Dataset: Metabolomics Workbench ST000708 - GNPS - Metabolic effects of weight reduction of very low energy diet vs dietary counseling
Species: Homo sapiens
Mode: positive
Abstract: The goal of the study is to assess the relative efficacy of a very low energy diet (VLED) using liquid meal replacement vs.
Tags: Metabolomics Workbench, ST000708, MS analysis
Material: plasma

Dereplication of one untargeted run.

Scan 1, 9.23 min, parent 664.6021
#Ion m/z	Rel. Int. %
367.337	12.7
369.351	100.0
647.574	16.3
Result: Fragments are those of a cholesteryl ester. Mass fits CE 18:3, C45H74O2, as [M+NH4]+. The chain is known only by its carbons and double bonds.
Assigned peaks: 367.337 C27H43+ | 369.351 C27H45+ | 647.574 C45H75O2+ (loss of NH3)

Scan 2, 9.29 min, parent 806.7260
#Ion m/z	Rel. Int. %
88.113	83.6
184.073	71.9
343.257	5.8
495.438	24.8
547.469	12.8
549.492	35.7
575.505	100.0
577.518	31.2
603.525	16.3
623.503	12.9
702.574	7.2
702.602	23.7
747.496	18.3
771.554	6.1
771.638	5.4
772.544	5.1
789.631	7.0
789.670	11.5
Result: Formula only (level 4): ion C50H96NO6+; adduct uncertain.
Assigned peaks: 88.113 C5H14N+ | 184.073 C9H12O4+• | 495.438 C31H59O4+ | 547.469 C35H63O4+ | 575.505 C37H67O4+ | 577.518 C37H69O4+ | 603.525 C38H69NO4+•

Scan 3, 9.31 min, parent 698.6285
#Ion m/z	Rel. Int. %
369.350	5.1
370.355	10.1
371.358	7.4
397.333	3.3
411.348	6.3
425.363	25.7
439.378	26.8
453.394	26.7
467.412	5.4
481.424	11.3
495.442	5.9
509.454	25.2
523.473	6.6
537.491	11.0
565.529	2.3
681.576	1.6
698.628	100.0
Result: triacylglycerol; TG 39:0; C42H80O6; [M+NH4]+. Sum composition; the individual chains are not resolved.
Assigned peaks: 369.350 C27H45+ | 397.333 C24H45O4+ | 411.348 C25H47O4+ | 425.363 C26H49O4+ | 439.378 C27H51O4+ | 453.394 C28H53O4+ | 467.412 C29H55O4+ | 481.424 C30H57O4+ | 495.442 C31H59O4+ | 509.454 C32H61O4+ | 523.473 C33H63O4+ | 698.628 C42H84NO6+ precursor

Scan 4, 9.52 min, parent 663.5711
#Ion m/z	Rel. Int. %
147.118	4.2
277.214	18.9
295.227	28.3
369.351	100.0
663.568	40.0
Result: The ion is C45H75O3+. This ion alone may not settle the call. (p = 0.95).
Assigned peaks: 295.227 C18H31O3+ | 369.351 C27H45+ | 663.568 C45H75O3+ precursor

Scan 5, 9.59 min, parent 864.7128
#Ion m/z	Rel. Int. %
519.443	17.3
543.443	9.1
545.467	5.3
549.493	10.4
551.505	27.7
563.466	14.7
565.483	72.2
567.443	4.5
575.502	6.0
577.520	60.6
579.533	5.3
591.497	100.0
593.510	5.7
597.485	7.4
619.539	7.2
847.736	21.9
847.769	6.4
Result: Best ion formula, uncertain: C55H94NO6+.
Assigned peaks: 549.493 C38H63NO+• | 551.505 C35H67O4+ | 563.466 C35H63O5+ | 565.483 C35H65O5+ | 567.443 C37H59O4+ | 575.502 C37H67O4+ | 577.520 C37H69O4+ | 579.533 C37H71O4+ | 591.497 C37H67O5+ | 597.485 C39H65O4+

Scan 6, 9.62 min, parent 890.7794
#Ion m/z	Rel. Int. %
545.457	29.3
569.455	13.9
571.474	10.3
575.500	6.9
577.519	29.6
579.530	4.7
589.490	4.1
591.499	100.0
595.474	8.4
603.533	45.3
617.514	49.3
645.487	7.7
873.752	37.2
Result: Ion C55H104NO7+, likely [M+NH4]+ of C55H100O7; structure open. (p = 0.96).
Assigned peaks: 545.457 C35H61O4+ | 575.500 C37H67O4+ | 577.519 C37H69O4+ | 591.499 C37H67O5+ | 603.533 C39H71O4+ | 617.514 C39H69O5+ | 873.752 C55H101O7+ (loss of NH3)

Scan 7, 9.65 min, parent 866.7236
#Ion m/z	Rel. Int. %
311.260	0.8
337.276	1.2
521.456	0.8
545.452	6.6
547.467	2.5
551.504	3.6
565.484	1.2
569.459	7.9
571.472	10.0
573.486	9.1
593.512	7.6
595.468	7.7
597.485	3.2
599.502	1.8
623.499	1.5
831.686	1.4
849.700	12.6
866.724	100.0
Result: Lipid: TG 52:7 (C55H92O6, [M+NH4]+). Sum composition; the individual chains are not resolved.
Assigned peaks: 521.456 C33H61O4+ | 551.504 C35H67O4+ | 565.484 C35H65O5+ | 569.459 C37H61O4+ | 571.472 C37H63O4+ | 573.486 C37H65O4+ | 593.512 C37H69O5+ | 597.485 C39H65O4+ | 599.502 C39H67O4+ | 831.686 C55H91O5+ (loss of H2O + NH3) | 849.700 C55H93O6+ (loss of NH3) | 866.724 C55H96NO6+ precursor

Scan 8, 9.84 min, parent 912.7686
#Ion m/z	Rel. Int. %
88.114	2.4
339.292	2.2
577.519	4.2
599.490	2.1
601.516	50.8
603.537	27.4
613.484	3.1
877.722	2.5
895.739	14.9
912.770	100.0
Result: The ion is C57H102NO7+. Likely class: Glycerolipids. (p = 0.99).
Assigned peaks: 577.519 C37H69O4+ | 599.490 C35H67O7+ | 601.516 C39H69O4+ | 613.484 C39H65O5+ | 877.722 C57H97O6+ (loss of H2O + NH3) | 895.739 C57H99O7+ (loss of NH3) | 912.770 C57H102NO7+ precursor

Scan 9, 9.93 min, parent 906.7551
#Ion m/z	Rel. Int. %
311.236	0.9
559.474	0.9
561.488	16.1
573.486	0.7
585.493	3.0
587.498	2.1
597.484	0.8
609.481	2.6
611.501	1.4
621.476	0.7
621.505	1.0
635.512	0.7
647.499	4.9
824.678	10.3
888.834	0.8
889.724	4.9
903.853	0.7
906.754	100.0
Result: The ion is C58H100NO6+. Likely class: Glycerolipids. (p = 0.99).
Assigned peaks: 311.236 C22H31O+ | 561.488 C36H65O4+ | 573.486 C37H65O4+ | 597.484 C39H65O4+ | 611.501 C40H67O4+ | 621.505 C38H69O6+ | 647.499 C43H67O4+ | 824.678 C52H90NO6+ (loss of C6H10) | 889.724 C58H97O6+ (loss of NH3) | 906.754 C58H100NO6+ precursor

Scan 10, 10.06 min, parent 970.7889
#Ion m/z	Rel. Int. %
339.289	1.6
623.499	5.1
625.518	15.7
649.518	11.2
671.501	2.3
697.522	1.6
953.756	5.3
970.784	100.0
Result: Level 3: TG 60:11 | C63H100O6 | [M+NH4]+.
Assigned peaks: 339.289 C21H39O3+ | 625.518 C41H69O4+ | 649.518 C43H69O4+ | 671.501 C45H67O4+ | 697.522 C47H69O4+ | 953.756 C63H101O6+ (loss of NH3) | 970.784 C63H104NO6+ precursor

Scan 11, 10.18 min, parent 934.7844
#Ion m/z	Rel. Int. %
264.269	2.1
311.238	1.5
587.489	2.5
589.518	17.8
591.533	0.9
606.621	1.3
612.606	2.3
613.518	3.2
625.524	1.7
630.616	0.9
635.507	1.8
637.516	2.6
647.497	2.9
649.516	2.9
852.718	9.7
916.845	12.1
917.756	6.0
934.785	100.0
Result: Ion C60H104NO6+, likely [M+NH4]+ of C60H100O6; structure open. Likely class: Glycerolipids. (p = 0.98).
Assigned peaks: 264.269 C18H34N+ | 311.238 C22H31O+ | 587.489 C37H65NO4+• | 589.518 C38H69O4+ | 591.533 C38H71O4+ | 606.621 C40H80NO2+ | 612.606 C42H78NO+ | 613.518 C40H69O4+ | 630.616 C42H80NO2+ | 635.507 C42H67O4+ | 637.516 C42H69O4+ | 649.516 C43H69O4+ | 917.756 C60H101O6+ (loss of NH3) | 934.785 C60H104NO6+ precursor

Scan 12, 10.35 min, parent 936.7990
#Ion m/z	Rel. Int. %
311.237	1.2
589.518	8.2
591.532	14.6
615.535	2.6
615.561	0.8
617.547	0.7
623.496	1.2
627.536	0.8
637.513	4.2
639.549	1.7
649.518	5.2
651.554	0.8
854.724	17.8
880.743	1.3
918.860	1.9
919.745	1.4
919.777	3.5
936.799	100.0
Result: The ion is C60H106NO6+. Likely class: Glycerolipids. (p = 0.99).
Assigned peaks: 311.237 C22H31O+ | 589.518 C38H69O4+ | 591.532 C38H71O4+ | 615.535 C40H71O4+ | 617.547 C40H73O4+ | 627.536 C41H71O4+ | 649.518 C43H69O4+ | 651.554 C40H75O6+ | 854.724 C54H96NO6+ (loss of C6H10) | 880.743 C56H98NO6+ (loss of C4H8) | 919.777 C60H103O6+ (loss of NH3) | 936.799 C60H106NO6+ precursor

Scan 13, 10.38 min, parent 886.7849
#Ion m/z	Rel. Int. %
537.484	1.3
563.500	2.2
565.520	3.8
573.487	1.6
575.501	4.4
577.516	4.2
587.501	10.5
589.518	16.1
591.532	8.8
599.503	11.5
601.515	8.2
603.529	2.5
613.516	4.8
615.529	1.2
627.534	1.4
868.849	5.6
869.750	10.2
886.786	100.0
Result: The ion is C56H104NO6+. Likely class: Glycerolipids. (p = 0.98).
Assigned peaks: 537.484 C34H65O4+ | 563.500 C36H67O4+ | 565.520 C36H69O4+ | 573.487 C37H65O4+ | 575.501 C37H67O4+ | 577.516 C37H69O4+ | 587.501 C38H67O4+ | 589.518 C38H69O4+ | 591.532 C38H71O4+ | 599.503 C39H67O4+ | 613.516 C40H69O4+ | 627.534 C41H71O4+ | 886.786 C56H104NO6+ precursor

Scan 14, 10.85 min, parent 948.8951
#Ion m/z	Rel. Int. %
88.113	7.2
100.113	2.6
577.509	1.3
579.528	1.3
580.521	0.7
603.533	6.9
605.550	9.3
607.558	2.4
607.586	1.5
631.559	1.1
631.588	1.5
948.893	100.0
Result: The ion is C60H118NO6+. Likely class: Glycerolipids. (p = 0.92).
Assigned peaks: 577.509 C36H67NO4+• | 605.550 C39H73O4+ | 631.588 C38H79O6+ | 948.893 C60H118NO6+ precursor

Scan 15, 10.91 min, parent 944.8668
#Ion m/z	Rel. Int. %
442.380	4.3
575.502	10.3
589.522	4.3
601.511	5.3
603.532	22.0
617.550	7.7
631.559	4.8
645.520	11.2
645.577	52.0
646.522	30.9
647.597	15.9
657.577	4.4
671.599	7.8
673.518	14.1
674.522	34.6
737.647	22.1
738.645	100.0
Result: Level 3: TG 57:3 | C60H110O6 | [M+NH4]+.
Assigned peaks: 575.502 C37H67O4+ | 589.522 C38H69O4+ | 603.532 C39H71O4+ | 617.550 C40H73O4+ | 647.597 C42H79O4+ | 671.599 C44H79O4+

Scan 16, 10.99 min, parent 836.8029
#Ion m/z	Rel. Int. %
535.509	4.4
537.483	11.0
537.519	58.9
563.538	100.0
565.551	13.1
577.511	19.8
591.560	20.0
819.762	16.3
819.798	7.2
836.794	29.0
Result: The ion is C53H106NO5+. Likely class: Glycerolipids. (p = 0.99).
Assigned peaks: 535.509 C35H67O3+ | 563.538 C37H71O3+

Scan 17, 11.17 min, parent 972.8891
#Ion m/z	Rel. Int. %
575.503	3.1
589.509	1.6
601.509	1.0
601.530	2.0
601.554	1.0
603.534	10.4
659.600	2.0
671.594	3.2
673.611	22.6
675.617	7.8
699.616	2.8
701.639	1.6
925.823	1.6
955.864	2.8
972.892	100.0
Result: The ion is C62H118NO6+. (p = 0.99).
Assigned peaks: 575.503 C37H67O4+ | 601.554 C40H73O3+ | 603.534 C39H71O4+ | 659.600 C43H79O4+ | 671.594 C44H79O4+ | 673.611 C44H81O4+ | 675.617 C43H81NO4+• | 699.616 C45H81NO4+• | 955.864 C62H115O6+ (loss of NH3) | 972.892 C62H118NO6+ precursor

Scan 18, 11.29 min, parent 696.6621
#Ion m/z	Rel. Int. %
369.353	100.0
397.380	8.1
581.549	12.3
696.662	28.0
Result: cholesteryl ester; CE 20:1; C47H82O2; [M+NH4]+. The chain is known only by its carbons and double bonds.
Assigned peaks: 369.353 C27H45+ | 696.662 C47H86NO2+ precursor

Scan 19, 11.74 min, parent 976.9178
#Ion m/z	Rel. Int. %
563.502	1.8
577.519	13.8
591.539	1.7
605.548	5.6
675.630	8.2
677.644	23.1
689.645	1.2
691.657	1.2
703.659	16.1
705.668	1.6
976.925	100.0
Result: Ion C62H122NO6+, likely [M+NH4]+ of C62H118O6; structure open. Likely class: Glycerolipids. (p = 1.00).
Assigned peaks: 563.502 C36H67O4+ | 577.519 C37H69O4+ | 605.548 C39H73O4+ | 675.630 C44H83O4+ | 677.644 C44H85O4+ | 689.645 C45H85O4+ | 691.657 C45H87O4+ | 703.659 C46H87O4+ | 976.925 C62H122NO6+ precursor
